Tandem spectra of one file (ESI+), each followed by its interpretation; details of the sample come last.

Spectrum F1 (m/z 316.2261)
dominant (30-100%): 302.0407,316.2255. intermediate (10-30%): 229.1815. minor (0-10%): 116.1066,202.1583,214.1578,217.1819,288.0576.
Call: Unassigned. Retention time: 419 s.

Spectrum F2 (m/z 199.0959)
dominant (30-100%): 139.0748 [C8H11O2+ (C2H4O2 lost)],167.0696 [C9H11O3+ (CH4O lost)]. intermediate (10-30%): 93.0695 [C7H9+],111.0800 [C7H11O+ (C3H4O3 lost)]. minor (0-10%): 55.0179 [C3H3O+],57.0336 [C3H5O+],79.0540,83.0852 [C6H11+],95.0852,97.0644,107.0852,111.0436,115.0385,121.0644 [C8H9O+ (C2H6O3 lost)],121.1007,135.1161,149.0592 [C9H9O2+ (CH6O2 lost)],163.1109,181.1216.
Call: C10H15O4+; most likely C10H14O4 as [M+H]+. No structure assigned. Retention time: 419 s.

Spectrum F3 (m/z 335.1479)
dominant (30-100%): 335.1462 [C18H23O6+ precursor]. intermediate (10-30%): 159.1160 [C12H15+],171.1159 [C13H15+],173.0954 [C12H13O+],187.1110 [C13H15O+],201.0900 [C13H13O2+],201.1268 [C14H17O+],203.1057 [C13H15O2+],211.1106 [C15H15O+],215.1055 [C14H15O2+],229.0854 [C14H13O3+],229.1213 [C15H17O2+],243.1006 [C15H15O3+ (C3H8O3 lost)],243.1370 [C16H19O2+ (C2H4O4 lost)],257.1159 [C16H17O3+ (C2H6O3 lost)],271.1318 [C17H19O3+ (CH2O2 + H2O lost)],271.1677,275.1268 [C16H19O4+ (C2H4O2 lost)],289.1419 [C17H21O4+ (CH2O2 lost)],303.1226 [C17H19O5+ (CH4O lost)],317.1368 [C18H21O5+ (H2O lost)],317.1732.
Call: Composition C18H23O6+; not identified further. Retention time: 420 s.

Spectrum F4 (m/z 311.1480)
dominant (30-100%): 107.0487 [C7H7O+],121.0644 [C8H9O+],145.1006 [C11H13+],149.0591 [C9H9O2+],163.0747 [C10H11O2+],167.0698 [C9H11O3+],173.0956 [C12H13O+],177.0901 [C11H13O2+],187.0747,191.1060 [C12H15O2+],201.0902 [C13H13O2+],205.0851 [C12H13O3+],205.1215 [C13H17O2+],215.1059 [C14H15O2+ (C2H8O4 lost)],219.1004 [C13H15O3+ (C3H8O3 lost)],233.1160 [C14H17O3+ (C2H6O3 lost)],247.0947,251.1270 [C14H19O4+ (C2H4O2 lost)],261.1115 [C15H17O4+ (CH6O2 lost)],279.1219 [C15H19O5+ (CH4O lost)],293.1369 [C16H21O5+ (H2O lost)],311.1445 [C16H23O6+ precursor].
Call: C16H23O6+; most likely C16H22O6 as [M+H]+. No structure assigned. Retention time: 420 s.

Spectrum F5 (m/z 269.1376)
dominant (30-100%): 95.0487 [C6H7O+],121.1008 [C9H13+],125.0593 [C7H9O2+],127.0748 [C7H11O2+],135.0797 [C9H11O+],149.0955 [C10H13O+],163.0745 [C10H11O2+],163.1110 [C11H15O+],165.0904 [C10H13O2+],177.0903 [C11H13O2+ (C3H8O3 lost)],191.1059 [C12H15O2+ (C2H6O3 lost)],195.1007 [C11H15O3+ (C3H6O2 lost)],205.0855 [C12H13O3+ (C2H8O2 lost)],209.0797 [C11H13O4+ (C3H8O lost)],209.1165 [C12H17O3+ (C2H4O2 lost)],219.1008 [C13H15O3+ (CH6O2 lost)],237.1110 [C13H17O4+ (CH4O lost)]. intermediate (10-30%): 93.0696 [C7H9+],107.0851 [C8H11+],121.0644 [C8H9O+],123.0798 [C8H11O+],131.0851 [C10H11+].
Call: Composition C14H21O5+; not identified further. Retention time: 420 s.

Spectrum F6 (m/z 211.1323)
dominant (30-100%): 105.0695 [C8H9+],107.0851 [C8H11+],109.0644 [C7H9O+],115.0386 [C5H7O3+ (C7H12 lost)],119.0851 [C9H11+ (C3H8O3 lost)],123.0799 [C8H11O+ (C4H8O2 lost)],137.0592 [C8H9O2+ (C4H10O lost)],137.0956 [C9H13O+ (C3H6O2 lost)],147.1163 [C11H15+ (CH2O2 + H2O lost)],151.0748 [C9H11O2+ (C3H8O lost)],151.1111 [C10H15O+ (C2H4O2 lost)],165.1267 [C11H17O+ (CH2O2 lost)],179.1058 [C11H15O2+ (CH4O lost)],193.1215 [C12H17O2+ (H2O lost)]. intermediate (10-30%): 81.0695 [C6H9+],95.0851 [C7H11+],113.0592 [C6H9O2+ (C6H10O lost)],123.1162 [C9H15+ (C3H4O3 lost)],133.1006 [C10H13+ (C2H6O3 lost)],175.1110 [C12H15O+ (2 H2O lost)],179.0698,211.1318 [C12H19O3+ precursor].
Call: C12H19O3+; most likely C12H18O3 as [M+H]+. No structure assigned. Retention time: 420 s.

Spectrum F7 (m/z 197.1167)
dominant (30-100%): 101.0229 [C4H5O3+ (C7H12 lost)],119.0851 [C9H11+ (C2H6O3 lost)],137.0592 [C8H9O2+ (C3H8O lost)],137.0955 [C9H13O+ (C2H4O2 lost)],165.0903 [C10H13O2+ (CH4O lost)],197.1164 [C11H17O3+ precursor]. intermediate (10-30%): 55.0180 [C3H3O+],81.0695 [C6H9+],91.0538 [C7H7+],93.0695 [C7H9+],95.0487 [C6H7O+],95.0851 [C7H11+],97.1008 [C7H13+],105.0694 [C8H9+ (C3H8O3 lost)],107.0851 [C8H11+ (C3H6O3 lost)],109.0644 [C7H9O+ (C4H8O2 lost)],109.1007 [C8H13+ (C3H4O3 lost)],123.0799 [C8H11O+ (C3H6O2 lost)],133.1006 [C10H13+ (CH2O2 + H2O lost)],151.1111 [C10H15O+ (CH2O2 lost)],161.0954 [C11H13O+ (2 H2O lost)],179.1058 [C11H15O2+ (H2O lost)].
Call: Composition C11H17O3+; not identified further. Retention time: 421 s.

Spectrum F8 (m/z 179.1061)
dominant (30-100%): 85.0280 [C4H5O2+ (C7H10 lost)],105.0695 [C8H9+ (C3H6O2 lost)],119.0851 [C9H11+ (C2H4O2 lost)],133.1006 [C10H13+ (CH2O2 lost)],137.0955 [C9H13O+ (C2H2O lost)],161.0954 [C11H13O+ (H2O lost)],179.1058 [C11H15O2+ precursor]. intermediate (10-30%): 67.0541 [C5H7+],81.0695 [C6H9+ (C5H6O2 lost)],91.0538 [C7H7+ (C4H8O2 lost)],93.0695 [C7H9+ (C4H6O2 lost)],95.0851 [C7H11+ (C4H4O2 lost)],107.0851 [C8H11+ (C3H4O2 lost)],109.0644 [C7H9O+ (C4H6O lost)],109.1008 [C8H13+ (C3H2O2 lost)],113.0592 [C6H9O2+ (C5H6 lost)],121.0643 [C8H9O+ (C3H6O lost)],123.0799 [C8H11O+ (C3H4O lost)],137.0593 [C8H9O2+ (C3H6 lost)],143.0849 [C11H11+ (2 H2O lost)],151.0748 [C9H11O2+ (C2H4 lost)],151.1111 [C10H15O+ (CO lost)].
Call: Composition C11H15O2+; not identified further. Retention time: 421 s.

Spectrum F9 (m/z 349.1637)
dominant (30-100%): 173.0955 [C12H13O+],215.1055 [C14H15O2+],229.1212 [C15H17O2+],243.1006 [C15H15O3+],243.1364 [C16H19O2+],257.1529 [C17H21O2+ (C2H4O4 lost)],271.1315 [C17H19O3+ (C2H6O3 lost)],285.1471 [C18H21O3+ (CH2O2 + H2O lost)],289.1057 [C16H17O5+ (C3H8O lost)],289.1424 [C17H21O4+ (C2H4O2 lost)],303.1578 [C18H23O4+ (CH2O2 lost)],317.0970,331.1524 [C19H23O5+ (H2O lost)],349.1628 [C19H25O6+ precursor]. intermediate (10-30%): 157.1004 [C12H13+],171.1161 [C13H15+],187.1108 [C13H15O+],201.0902 [C13H13O2+],229.0858 [C14H13O3+],257.1156,271.0953 [C16H15O4+ (C3H10O2 lost)],303.1209 [C17H19O5+ (C2H6O lost)].
Call: Composition C19H25O6+; not identified further. Retention time: 422 s.

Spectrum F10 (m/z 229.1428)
dominant (30-100%): 55.0179 [C3H3O+],83.0852 [C6H11+],93.0695 [C7H9+],97.0644 [C6H9O+],97.1008 [C7H13+],101.0229 [C4H5O3+],107.0851 [C8H11+],109.1009 [C8H13+],111.0800 [C7H11O+],115.0385 [C5H7O3+],119.0851 [C9H11+],133.1006 [C10H13+ (C2H8O4 lost)],137.0592,137.0956 [C9H13O+ (C3H8O3 lost)],139.0748 [C8H11O2+ (C4H10O2 lost)],151.1112 [C10H15O+ (C2H6O3 lost)],155.1060 [C9H15O2+ (C3H6O2 lost)],161.0954 [C11H13O+ (CH8O3 lost)],171.1010 [C9H15O3+ (C3H6O lost)],179.1059 [C11H15O2+ (CH6O2 lost)]. intermediate (10-30%): 95.0851 [C7H11+],169.1217 [C10H17O2+ (C2H4O2 lost)].
Call: Composition C12H21O4+; not identified further. Retention time: 422 s.

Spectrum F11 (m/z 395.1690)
dominant (30-100%): 215.1059 [C14H15O2+],229.1210 [C15H17O2+],243.1007 [C15H15O3+],257.1165 [C16H17O3+],271.1319 [C17H19O3+],289.1428 [C17H21O4+],299.1265 [C18H19O4+ (C2H8O4 lost)],303.1216 [C17H19O5+ (C3H8O3 lost)],303.1581 [C18H23O4+ (C2H4O4 lost)],317.1373 [C18H21O5+ (C2H6O3 lost)],331.1531 [C19H23O5+ (CH2O2 + H2O lost)],335.1487 [C18H23O6+ (C2H4O2 lost)],345.1318 [C19H21O6+ (CH6O2 lost)],349.1638 [C19H25O6+ (CH2O2 lost)],363.1440 [C19H23O7+ (CH4O lost)],377.1587 [C20H25O7+ (H2O lost)],395.1681 [C20H27O8+ precursor]. intermediate (10-30%): 173.0952 [C12H13O+],203.1055 [C13H15O2+],239.1058,285.1116 [C17H17O4+],289.1065 [C16H17O5+].
Call: C20H27O8+; most likely C20H26O8 as [M+H]+. No structure assigned. Retention time: 423 s.

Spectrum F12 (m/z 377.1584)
dominant (30-100%): 299.1265 [C18H19O4+ (C2H6O3 lost)],331.1524 [C19H23O5+ (CH2O2 lost)],359.1471 [C20H23O6+ (H2O lost)],377.1569 [C20H25O7+ precursor]. intermediate (10-30%): 157.1001 [C12H13+],211.1114 [C15H15O+],215.1054 [C14H15O2+],225.1270 [C16H17O+],229.1216 [C15H17O2+],239.1064 [C16H15O2+],243.1002 [C15H15O3+],243.1363,253.1214 [C17H17O2+],257.1154,271.0959 [C16H15O4+],271.1318 [C17H19O3+],285.1110 [C17H17O4+ (C3H8O3 lost)],285.1470 [C18H21O3+ (C2H4O4 lost)],303.1211 [C17H19O5+ (C3H6O2 lost)],313.1421 [C19H21O4+ (CH2O2 + H2O lost)],317.1372 [C18H21O5+ (C2H4O2 lost)],345.1328 [C19H21O6+ (CH4O lost)].
Call: Composition C20H25O7+; not identified further. Retention time: 423 s.

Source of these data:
Source given for the study: environmental samples
Study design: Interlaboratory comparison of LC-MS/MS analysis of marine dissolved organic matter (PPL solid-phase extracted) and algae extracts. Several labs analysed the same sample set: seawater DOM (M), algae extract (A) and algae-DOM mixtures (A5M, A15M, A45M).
Extract: PPL solid-phase extraction
Material: algae extract 15% in marine DOM
Method: laboratory 16
Dataset: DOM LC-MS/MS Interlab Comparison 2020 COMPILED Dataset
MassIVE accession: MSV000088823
